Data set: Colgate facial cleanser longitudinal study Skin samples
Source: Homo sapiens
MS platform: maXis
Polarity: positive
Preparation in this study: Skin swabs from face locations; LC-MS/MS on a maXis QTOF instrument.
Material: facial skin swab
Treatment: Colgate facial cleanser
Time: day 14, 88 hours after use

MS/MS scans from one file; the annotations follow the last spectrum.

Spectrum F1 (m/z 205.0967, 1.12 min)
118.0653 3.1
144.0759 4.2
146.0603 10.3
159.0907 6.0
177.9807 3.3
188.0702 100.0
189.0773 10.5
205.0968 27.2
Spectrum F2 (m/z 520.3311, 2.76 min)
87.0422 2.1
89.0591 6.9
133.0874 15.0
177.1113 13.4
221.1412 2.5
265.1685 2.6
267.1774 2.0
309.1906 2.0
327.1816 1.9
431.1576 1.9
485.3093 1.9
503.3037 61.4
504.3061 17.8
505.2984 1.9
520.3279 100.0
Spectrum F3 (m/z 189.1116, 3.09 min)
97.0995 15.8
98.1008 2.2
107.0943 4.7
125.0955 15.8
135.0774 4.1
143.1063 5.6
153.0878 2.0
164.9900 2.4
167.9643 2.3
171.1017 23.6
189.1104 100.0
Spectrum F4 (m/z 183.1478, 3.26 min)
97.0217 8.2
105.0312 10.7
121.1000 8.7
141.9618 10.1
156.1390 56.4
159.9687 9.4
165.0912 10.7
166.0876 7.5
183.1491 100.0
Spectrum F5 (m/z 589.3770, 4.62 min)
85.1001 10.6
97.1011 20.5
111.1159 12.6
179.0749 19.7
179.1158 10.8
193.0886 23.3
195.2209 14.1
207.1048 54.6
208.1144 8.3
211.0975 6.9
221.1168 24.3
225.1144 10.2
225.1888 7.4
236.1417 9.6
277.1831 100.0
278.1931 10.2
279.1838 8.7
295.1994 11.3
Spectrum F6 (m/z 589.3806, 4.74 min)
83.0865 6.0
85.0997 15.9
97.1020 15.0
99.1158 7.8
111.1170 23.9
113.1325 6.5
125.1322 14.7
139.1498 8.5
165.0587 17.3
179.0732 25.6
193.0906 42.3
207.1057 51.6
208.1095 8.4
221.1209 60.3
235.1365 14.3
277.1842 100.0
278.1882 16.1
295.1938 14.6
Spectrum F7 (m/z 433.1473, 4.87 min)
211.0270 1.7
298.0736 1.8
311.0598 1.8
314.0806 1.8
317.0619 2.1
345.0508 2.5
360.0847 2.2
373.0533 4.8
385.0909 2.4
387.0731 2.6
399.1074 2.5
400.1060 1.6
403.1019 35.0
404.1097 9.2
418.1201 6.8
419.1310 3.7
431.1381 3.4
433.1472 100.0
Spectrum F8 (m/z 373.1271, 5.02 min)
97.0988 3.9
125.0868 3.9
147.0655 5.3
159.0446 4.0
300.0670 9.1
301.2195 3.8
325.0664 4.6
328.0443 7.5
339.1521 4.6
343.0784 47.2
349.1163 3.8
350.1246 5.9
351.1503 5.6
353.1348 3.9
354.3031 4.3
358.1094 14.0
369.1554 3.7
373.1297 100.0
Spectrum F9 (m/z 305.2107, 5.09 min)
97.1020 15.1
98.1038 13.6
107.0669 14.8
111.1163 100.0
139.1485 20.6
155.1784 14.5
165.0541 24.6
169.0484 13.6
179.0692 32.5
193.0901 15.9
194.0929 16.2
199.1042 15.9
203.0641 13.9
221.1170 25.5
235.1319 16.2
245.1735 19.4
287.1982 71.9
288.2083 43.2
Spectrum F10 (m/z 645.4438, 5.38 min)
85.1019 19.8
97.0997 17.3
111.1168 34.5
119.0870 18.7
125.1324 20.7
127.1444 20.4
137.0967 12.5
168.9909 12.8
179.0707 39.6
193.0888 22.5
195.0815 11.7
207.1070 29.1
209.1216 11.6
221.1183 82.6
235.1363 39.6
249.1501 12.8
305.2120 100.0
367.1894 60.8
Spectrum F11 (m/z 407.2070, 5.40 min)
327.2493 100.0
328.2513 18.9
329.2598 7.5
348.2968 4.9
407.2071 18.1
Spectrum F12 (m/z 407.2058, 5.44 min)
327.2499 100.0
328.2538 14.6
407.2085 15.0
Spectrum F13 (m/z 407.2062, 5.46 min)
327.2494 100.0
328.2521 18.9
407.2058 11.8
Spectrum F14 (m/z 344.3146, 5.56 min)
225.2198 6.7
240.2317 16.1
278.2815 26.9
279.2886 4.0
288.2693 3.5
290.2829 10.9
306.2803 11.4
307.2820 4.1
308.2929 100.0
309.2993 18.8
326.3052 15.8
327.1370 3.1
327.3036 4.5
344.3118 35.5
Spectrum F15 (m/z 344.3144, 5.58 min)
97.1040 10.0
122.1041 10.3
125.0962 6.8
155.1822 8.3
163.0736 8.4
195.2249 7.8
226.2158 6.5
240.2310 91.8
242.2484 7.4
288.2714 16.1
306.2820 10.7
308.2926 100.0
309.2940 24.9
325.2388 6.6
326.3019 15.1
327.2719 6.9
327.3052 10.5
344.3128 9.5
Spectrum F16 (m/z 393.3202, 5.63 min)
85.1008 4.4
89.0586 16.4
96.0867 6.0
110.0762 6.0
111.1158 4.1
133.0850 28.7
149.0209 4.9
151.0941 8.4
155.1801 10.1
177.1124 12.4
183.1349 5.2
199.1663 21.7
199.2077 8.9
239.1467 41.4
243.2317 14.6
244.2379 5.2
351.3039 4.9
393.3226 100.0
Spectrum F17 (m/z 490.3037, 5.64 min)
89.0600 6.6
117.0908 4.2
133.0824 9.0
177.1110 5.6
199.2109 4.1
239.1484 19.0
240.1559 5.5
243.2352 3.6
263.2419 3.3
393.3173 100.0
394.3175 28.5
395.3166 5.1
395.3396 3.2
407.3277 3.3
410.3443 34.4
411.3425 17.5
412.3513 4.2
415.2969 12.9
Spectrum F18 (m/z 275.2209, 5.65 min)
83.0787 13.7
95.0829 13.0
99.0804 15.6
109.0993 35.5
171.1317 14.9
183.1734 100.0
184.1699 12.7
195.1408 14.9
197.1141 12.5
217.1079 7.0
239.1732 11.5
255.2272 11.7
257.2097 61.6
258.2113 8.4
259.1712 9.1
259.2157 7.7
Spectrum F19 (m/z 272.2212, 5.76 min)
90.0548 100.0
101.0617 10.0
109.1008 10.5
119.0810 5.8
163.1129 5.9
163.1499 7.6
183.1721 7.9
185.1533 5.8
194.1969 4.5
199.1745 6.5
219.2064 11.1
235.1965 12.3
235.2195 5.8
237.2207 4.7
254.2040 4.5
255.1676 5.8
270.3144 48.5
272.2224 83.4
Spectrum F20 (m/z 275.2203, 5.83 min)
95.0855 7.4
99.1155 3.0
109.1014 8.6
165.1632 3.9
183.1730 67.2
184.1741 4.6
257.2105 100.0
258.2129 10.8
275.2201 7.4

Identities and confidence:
F1 (205.0967): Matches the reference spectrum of Tryptophan. Formula C11H12N2O2, ion [M+H]+, structure NC(Cc1c[nH]c2ccccc12)C(=O)O. The isomer O=C(O)CNCc1c[nH]c2ccccc12 fits about as well.
F2 (520.3311): Ion formula C22H50NO12+; adduct and structure open.
F3 (189.1116): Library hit: Azelaic acid; C9H16O4; [M+H]+; O=C(O)CCCCCCCC(=O)O. In shorthand, FA 9:1;O2.
F4 (183.1478): C10H19N2O+; most likely C10H18N2O as [M+H]+. No structure assigned. Estimated probability 0.92.
Ranked candidates for C10H18N2O [M+H]+: 2-methyl-2-(oxolan-2-ylmethylamino)butanenitrile, CCC(C)(C#N)NCC1CCCO1 (0.04); 2-(oxolan-2-ylmethylamino)pentanenitrile, CCCC(C#N)NCC1CCCO1 (0.03); CN(CC1CCCO1)C(C)(C)C#N (0.03); not listed (0.90)
F5 (589.3770): Ion formula C28H61O8S2+; adduct and structure open. Estimated probability 0.96.
F6 (589.3806): Ion formula C28H61O8S2+; adduct and structure open. Estimated probability 0.96.
F7 (433.1473): Fragments: 419.1310 C21H23O9+, 403.1019 C20H19O9+, 399.1074 C21H19O8+. C22H25O9+; most likely C22H24O9 as [M+H]+. No structure assigned. Estimated probability 0.93.
F8 (373.1271): C20H21O7+; most likely C20H20O7 as [M+H]+. No structure assigned. Estimated probability 0.91.
Ranked candidates for C20H20O7 [M+H]+: Tangeritin, COc1ccc(-c2cc(=O)c3c(OC)c(OC)c(OC)c(OC)c3o2)cc1 (0.10); Auranetin, COc1ccc(-c2oc3c(OC)c(OC)c(OC)cc3c(=O)c2OC)cc1 (0.04); not listed (0.86)
F9 (305.2107): Ion formula C19H29O3+; adduct and structure open. Estimated probability 0.99.
F10 (645.4438): Ion formula C32H69O8S2+; adduct and structure open.
F11 (407.2070): C17H36NaO7S+; most likely C17H36O7S as [M+Na]+. No structure assigned. Likely class: Organic sulfuric acids and derivatives.
Ranked candidates for C17H36O7S [M+Na]+: 2-[2-(2-undecoxyethoxy)ethoxy]ethyl hydrogen sulfate, CCCCCCCCCCCOCCOCCOCCOS(=O)(=O)O (0.46); not listed (0.54)
F12 (407.2058): C17H36NaO7S+; most likely C17H36O7S as [M+Na]+. No structure assigned. Likely class: Organic sulfuric acids and derivatives. Estimated probability 0.94.
Ranked candidates for C17H36O7S [M+Na]+: 2-[2-(2-undecoxyethoxy)ethoxy]ethyl hydrogen sulfate, CCCCCCCCCCCOCCOCCOCCOS(=O)(=O)O (0.46); not listed (0.54)
F13 (407.2062): C17H36NaO7S+; most likely C17H36O7S as [M+Na]+. No structure assigned. Likely class: Organic sulfuric acids and derivatives. Estimated probability 0.94.
Ranked candidates for C17H36O7S [M+Na]+: 2-[2-(2-undecoxyethoxy)ethoxy]ethyl hydrogen sulfate, CCCCCCCCCCCOCCOCCOCCOS(=O)(=O)O (0.46); not listed (0.54)
F14 (344.3146): Ion formula C20H42NO3+; adduct and structure open. Estimated probability 1.00.
F15 (344.3144): Ion formula C20H42NO3+; adduct and structure open.
F16 (393.3202): Peaks explained: 243.2317 C15H31O2+, 239.1467 C10H23O6+. C21H45O6+; most likely C21H44O6 as [M+H]+. No structure assigned. Estimated probability 0.94.
Ranked candidates for C21H44O6 [M+H]+: 2-[2-[2-[2-(2-undecoxyethoxy)ethoxy]ethoxy]ethoxy]ethanol, CCCCCCCCCCCOCCOCCOCCOCCOCCO (0.36); CCCCCCCC(C)CCOCCOCCOCCOCCOCCO (0.03); not listed (0.61)
F17 (490.3037): Ion formula C21H48NO9S+; adduct and structure open. Likely class: Organic sulfuric acids and derivatives.
F18 (275.2209): [M+H]+ of MG 12:0, C15H30O4.
F19 (272.2212): C15H30NO3+; most likely C15H29NO3 as [M+H]+. No structure assigned. Likely class: Carboxylic acids and derivatives.
F20 (275.2203): [M+H]+ of MG 12:0, C15H30O4.
